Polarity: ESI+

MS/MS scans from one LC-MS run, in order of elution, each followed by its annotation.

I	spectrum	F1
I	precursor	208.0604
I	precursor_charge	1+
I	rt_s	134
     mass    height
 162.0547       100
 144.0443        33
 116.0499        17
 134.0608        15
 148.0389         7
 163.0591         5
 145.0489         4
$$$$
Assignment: C10H10NO4+; most likely C10H9NO4 as [M+H]+. No structure assigned.
Chance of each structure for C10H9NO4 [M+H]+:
  2-(7-hydroxy-2-oxo-1,3-dihydroindol-3-yl)acetic acid, O=C(O)CC1C(=O)Nc2c(O)cccc21: 14%
  2-(6-hydroxy-2-oxo-1,3-dihydroindol-3-yl)acetic acid, O=C(O)CC1C(=O)Nc2cc(O)ccc21: 5%
  2-(5-hydroxy-2-oxo-1,3-dihydroindol-3-yl)acetic acid, O=C(O)CC1C(=O)Nc2ccc(O)cc21 (in silico): 3%
  other: 78%

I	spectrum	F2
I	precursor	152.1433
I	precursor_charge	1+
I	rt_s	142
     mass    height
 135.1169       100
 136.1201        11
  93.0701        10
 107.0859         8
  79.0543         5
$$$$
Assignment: Ion formula C10H18N+; adduct and structure open. Class: Organonitrogen compounds.

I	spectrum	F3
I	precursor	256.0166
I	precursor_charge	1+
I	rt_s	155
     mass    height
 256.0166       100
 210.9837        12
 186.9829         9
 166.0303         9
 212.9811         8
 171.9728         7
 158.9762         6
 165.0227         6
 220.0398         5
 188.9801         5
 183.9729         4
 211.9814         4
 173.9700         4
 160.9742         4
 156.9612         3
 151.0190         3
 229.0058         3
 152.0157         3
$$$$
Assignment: lamotrigine, C9H7Cl2N5, [M+H]+, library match (level 2). SMILES Nc1nnc(-c2cccc(Cl)c2Cl)c(N)n1 Regioisomers cannot be ruled out by MS2.

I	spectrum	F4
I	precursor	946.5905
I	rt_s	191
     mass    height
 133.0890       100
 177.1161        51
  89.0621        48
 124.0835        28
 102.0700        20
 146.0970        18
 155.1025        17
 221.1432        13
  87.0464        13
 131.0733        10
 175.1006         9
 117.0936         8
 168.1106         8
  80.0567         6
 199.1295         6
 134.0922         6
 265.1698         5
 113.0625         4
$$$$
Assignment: Not annotated.

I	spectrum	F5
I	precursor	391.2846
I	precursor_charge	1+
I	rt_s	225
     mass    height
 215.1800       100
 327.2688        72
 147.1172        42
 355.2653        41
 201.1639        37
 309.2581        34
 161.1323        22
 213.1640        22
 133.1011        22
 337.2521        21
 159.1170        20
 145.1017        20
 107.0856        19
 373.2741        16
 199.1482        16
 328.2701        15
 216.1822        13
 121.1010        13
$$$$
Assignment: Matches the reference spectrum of 12-Ketolithocholic acid. Formula C24H38O4, ion [M+H]+, structure OC(=O)CCC(C)C1CCC2C3CCC4CC(O)CCC4(C)C3CC(=O)C12C.

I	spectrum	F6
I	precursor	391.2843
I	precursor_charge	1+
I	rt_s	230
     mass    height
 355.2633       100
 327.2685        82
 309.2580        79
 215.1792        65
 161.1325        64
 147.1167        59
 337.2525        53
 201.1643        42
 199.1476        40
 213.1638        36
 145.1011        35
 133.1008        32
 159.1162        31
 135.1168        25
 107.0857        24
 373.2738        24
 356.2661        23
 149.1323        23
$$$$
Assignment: C24H38O4, seen as [M+H]+. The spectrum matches 12-Ketolithocholic acid, CC(CCC(=O)O)C1CCC2C3CCC4CC(O)CCC4(C)C3CC(=O)C12C (MSI level 2).

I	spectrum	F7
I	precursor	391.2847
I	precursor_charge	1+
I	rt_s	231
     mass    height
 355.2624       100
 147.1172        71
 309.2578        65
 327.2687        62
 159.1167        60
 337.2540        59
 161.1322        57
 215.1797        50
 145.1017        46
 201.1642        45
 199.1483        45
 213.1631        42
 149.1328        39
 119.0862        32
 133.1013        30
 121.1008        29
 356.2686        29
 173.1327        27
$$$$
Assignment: Level 2: 12-Ketolithocholic acid | C24H38O4 | [M+H]+ | CC(CCC(=O)O)C1CCC2C3CCC4CC(O)CCC4(C)C3CC(=O)C12C

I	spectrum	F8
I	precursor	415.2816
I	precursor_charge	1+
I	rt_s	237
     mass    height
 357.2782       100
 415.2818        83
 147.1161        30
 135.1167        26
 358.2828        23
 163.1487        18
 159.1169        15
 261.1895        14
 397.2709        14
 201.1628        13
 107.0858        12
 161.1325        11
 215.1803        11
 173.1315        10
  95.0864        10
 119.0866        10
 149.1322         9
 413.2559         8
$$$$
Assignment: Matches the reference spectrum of ChenoDeoxyCholic acid. Formula C24H40O4, ion [M+Na]+, structure OC1CC2CC(O)CCC2(C)C2CCC3(C)C(C(C)CCC(=O)O)CCC3C12. Alternative with the same formula: Isodeoxycholic acid (CC(CCC(=O)O)C1CCC2C3C(O)CC4CCCCC4(C)C3CC(O)C12C).

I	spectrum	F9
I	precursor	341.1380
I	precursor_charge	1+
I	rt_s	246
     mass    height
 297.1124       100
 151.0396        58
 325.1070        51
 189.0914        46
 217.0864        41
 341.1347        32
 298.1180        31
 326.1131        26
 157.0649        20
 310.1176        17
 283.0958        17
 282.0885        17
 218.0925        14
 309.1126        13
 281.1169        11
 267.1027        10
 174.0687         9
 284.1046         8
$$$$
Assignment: Formula C20H20O5, ion [M+H]+. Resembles alpha-guaiaconic acid (COc1cc(-c2oc(-c3ccc(O)c(OC)c3)c(C)c2C)ccc1O) but not peak for peak; possibly an isomer.

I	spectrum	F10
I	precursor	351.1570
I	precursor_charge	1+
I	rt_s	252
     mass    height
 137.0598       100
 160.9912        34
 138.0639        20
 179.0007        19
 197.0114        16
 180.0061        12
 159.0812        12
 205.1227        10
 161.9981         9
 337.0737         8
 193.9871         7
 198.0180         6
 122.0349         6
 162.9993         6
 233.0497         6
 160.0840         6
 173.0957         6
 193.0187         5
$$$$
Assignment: C20H24NaO4+; most likely C20H24O4 as [M+Na]+. No structure assigned.
Chance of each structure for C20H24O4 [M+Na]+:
  Guaiacin, COc1cc(C2c3cc(O)c(OC)cc3CC(C)C2C)ccc1O: 16%
  Dihydrodehydrodiisoeugenol, CCCc1cc(OC)c2c(c1)C(C)C(c1ccc(O)c(OC)c1)O2: 5%
  other: 79%

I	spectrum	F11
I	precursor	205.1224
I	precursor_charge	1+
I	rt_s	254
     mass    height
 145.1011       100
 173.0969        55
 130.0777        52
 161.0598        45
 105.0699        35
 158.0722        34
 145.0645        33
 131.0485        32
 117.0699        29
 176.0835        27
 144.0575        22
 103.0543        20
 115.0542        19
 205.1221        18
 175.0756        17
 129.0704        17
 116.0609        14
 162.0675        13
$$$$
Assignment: Ion formula C13H17O2+; adduct and structure open.

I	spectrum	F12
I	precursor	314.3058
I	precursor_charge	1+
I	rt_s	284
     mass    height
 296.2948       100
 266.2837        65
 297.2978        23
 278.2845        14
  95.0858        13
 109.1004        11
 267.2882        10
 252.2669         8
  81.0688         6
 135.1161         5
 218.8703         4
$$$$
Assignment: C19H40NO2+; most likely C19H39NO2 as [M+H]+. No structure assigned.

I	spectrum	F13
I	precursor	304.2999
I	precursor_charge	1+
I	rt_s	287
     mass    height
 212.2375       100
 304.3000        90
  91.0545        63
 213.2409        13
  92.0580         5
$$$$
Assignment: [M]+ of C21H38N: Benzododecinium, CCCCCCCCCCCC[N+](C)(C)Cc1ccccc1, or an isomer much like it. Class: Benzene and substituted derivatives.
Chance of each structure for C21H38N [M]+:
  Benzododecinium, CCCCCCCCCCCC[N+](C)(C)Cc1ccccc1: 97%
  other: 3%

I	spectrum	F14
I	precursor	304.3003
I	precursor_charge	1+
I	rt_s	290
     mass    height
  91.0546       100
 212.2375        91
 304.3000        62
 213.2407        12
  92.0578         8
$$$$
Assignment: [M]+ of C21H38N: Benzododecinium, CCCCCCCCCCCC[N+](C)(C)Cc1ccccc1, or an isomer much like it.
Chance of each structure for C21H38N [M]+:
  Benzododecinium, CCCCCCCCCCCC[N+](C)(C)Cc1ccccc1: 96%
  other: 4%

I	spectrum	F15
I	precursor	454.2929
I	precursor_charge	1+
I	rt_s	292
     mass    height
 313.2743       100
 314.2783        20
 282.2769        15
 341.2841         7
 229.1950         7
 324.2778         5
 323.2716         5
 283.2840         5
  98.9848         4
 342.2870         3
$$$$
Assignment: Lipid: LPE 16:0 (C21H44NO7P, [M+H]+).

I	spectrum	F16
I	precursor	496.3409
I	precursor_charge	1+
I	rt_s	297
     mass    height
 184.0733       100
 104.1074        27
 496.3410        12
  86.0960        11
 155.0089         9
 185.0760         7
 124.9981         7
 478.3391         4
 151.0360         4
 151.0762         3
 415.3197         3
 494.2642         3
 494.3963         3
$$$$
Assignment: Level 3: LPC 16:0 | C24H50NO7P | [M+H]+.

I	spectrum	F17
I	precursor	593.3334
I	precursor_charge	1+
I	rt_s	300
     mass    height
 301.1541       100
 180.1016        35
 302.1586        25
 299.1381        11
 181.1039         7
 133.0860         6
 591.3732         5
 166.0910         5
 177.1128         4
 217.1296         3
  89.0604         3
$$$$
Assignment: C33H45N4O6+; most likely C33H44N4O6 as [M+H]+. No structure assigned.
Chance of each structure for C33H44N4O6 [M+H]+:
  CCC1=C(C)C(Cc2[nH]c(Cc3[nH]c(CC4NC(=O)C(C)C4CC)c(C)c3CCC(=O)O)c(CCC(=O)O)c2C)=NC1=O: 30%
  CCC1=C(C)C(Cc2[nH]c(Cc3[nH]c(CC4NC(=O)C(CC)=C4C)c(C)c3CCC(=O)O)c(CCC(=O)O)c2C)NC1=O: 6%
  other: 64%

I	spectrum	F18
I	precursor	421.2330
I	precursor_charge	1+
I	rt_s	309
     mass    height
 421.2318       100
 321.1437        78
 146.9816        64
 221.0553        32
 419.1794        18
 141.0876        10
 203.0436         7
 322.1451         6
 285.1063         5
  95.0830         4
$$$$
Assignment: C18H39NaO7P+; most likely C18H39O7P as [M+Na]+. No structure assigned. Class: Organic phosphoric acids and derivatives.
Chance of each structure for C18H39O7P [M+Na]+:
  Tri(butoxyethyl)phosphate, CCCCOCCOP(=O)(OCCOCCCC)OCCOCCCC: 17%
  other: 83%

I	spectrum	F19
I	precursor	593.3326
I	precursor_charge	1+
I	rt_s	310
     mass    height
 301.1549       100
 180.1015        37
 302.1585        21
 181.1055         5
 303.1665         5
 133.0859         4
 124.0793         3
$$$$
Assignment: Ion formula C33H45N4O6+; adduct and structure open.

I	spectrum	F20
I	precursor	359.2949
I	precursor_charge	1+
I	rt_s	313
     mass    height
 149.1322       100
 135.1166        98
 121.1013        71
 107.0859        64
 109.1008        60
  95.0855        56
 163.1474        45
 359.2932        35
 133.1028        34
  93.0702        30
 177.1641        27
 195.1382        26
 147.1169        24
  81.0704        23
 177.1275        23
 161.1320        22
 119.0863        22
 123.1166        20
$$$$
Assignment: Putatively Lithocholic acid (C24H40O3, [M+H-H2O]+): CC(CCC(=O)O)C1CCC2C3CCC4CC(O)CCC4(C)C3CCC12C Regioisomers cannot be ruled out by MS2.

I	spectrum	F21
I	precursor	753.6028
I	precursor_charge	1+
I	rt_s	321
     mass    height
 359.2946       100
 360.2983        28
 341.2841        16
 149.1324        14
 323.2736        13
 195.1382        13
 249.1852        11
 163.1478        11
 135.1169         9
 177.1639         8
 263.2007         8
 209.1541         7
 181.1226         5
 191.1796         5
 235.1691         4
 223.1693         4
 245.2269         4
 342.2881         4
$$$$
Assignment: Ion formula C48H81O6+; adduct and structure open. Class: Steroids and steroid derivatives.

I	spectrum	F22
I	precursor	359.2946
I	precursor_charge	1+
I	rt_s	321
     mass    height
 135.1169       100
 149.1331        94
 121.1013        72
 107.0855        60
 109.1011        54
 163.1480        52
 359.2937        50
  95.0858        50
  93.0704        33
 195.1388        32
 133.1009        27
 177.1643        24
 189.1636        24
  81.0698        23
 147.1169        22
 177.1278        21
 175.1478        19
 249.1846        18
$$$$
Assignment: Ion formula C24H39O2+; adduct and structure open.

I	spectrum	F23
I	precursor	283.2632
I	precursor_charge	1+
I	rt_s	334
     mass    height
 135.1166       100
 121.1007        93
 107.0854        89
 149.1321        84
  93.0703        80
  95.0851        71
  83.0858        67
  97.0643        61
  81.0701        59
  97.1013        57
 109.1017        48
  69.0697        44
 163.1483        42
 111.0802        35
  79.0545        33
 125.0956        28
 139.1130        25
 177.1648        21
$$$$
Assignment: Ion formula C18H35O2+; adduct and structure open.

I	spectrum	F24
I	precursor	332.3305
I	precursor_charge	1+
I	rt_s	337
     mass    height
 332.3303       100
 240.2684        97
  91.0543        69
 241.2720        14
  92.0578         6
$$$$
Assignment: [M]+ of C23H42N: Benzyl-dimethyl-tetradecylammonium, CCCCCCCCCCCCCC[N+](C)(C)Cc1ccccc1, or an isomer much like it.
Chance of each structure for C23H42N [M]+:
  Benzyl-dimethyl-tetradecylammonium, CCCCCCCCCCCCCC[N+](C)(C)Cc1ccccc1: 97%
  other: 3%

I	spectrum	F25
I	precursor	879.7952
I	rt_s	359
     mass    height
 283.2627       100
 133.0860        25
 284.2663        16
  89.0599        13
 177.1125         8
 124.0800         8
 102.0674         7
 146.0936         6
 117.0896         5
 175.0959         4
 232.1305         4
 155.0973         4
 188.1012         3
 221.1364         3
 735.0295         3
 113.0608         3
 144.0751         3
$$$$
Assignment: Not annotated.

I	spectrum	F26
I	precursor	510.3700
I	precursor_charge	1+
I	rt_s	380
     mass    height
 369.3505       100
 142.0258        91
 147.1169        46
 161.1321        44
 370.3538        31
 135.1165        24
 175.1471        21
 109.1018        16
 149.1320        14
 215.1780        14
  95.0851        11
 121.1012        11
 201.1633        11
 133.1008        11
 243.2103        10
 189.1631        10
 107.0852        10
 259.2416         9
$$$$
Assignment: [M+H]+ of C29H52NO4P; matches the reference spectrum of CC(C)CCCC(C)C1CCC2C3CC=C4CC(OP(=O)(O)OCCN)CCC4(C)C3CCC12C. Stereochemistry is not determined.

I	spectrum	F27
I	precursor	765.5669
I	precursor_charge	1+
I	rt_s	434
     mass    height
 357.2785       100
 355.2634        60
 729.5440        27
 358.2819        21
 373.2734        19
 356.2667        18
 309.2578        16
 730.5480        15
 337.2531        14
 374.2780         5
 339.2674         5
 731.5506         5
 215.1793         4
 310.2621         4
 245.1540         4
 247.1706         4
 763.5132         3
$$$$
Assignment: Ion formula probably C48H77O7+.
Chance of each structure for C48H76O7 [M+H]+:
  CC(CCC(=O)OC1CCC2(C)C(CCC3C2CC(O)C2(C)C(C(C)CCC(=O)O)CCC32)C1)C1CCC2C3CCC4CC(O)CCC4(C)C3CC(=O)C12C: 28%
  other: 72%

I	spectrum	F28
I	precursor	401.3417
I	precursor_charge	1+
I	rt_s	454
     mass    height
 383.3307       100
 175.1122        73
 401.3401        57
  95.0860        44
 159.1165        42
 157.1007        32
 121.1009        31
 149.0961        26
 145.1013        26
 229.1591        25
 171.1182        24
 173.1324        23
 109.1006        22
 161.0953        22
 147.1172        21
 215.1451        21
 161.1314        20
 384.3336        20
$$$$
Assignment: C27H45O2+; most likely C27H44O2 as [M+H]+. No structure assigned.
Chance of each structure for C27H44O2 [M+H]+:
  7-Oxocholesterol, CC(C)CCCC(C)C1CCC2C3C(=O)C=C4CC(O)CCC4(C)C3CCC12C: 30%
  CC(C)CCCC(C)C1CCC2C3C(C=O)=C4CC(O)CCC4(C)C3CCC12C: 5%
  alfacalcidol, C=C1C(=CC=C2CCCC3(C)C2CCC3C(C)CCCC(C)C)CC(O)CC1O: 5%
  other: 60%

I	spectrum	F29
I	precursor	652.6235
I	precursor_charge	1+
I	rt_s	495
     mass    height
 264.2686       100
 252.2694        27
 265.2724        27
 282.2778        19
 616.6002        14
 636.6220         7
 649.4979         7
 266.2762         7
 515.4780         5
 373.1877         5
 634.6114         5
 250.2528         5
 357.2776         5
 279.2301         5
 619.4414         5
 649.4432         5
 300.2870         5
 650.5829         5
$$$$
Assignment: C41H82NO4+; most likely C41H81NO4 as [M+H]+. No structure assigned.
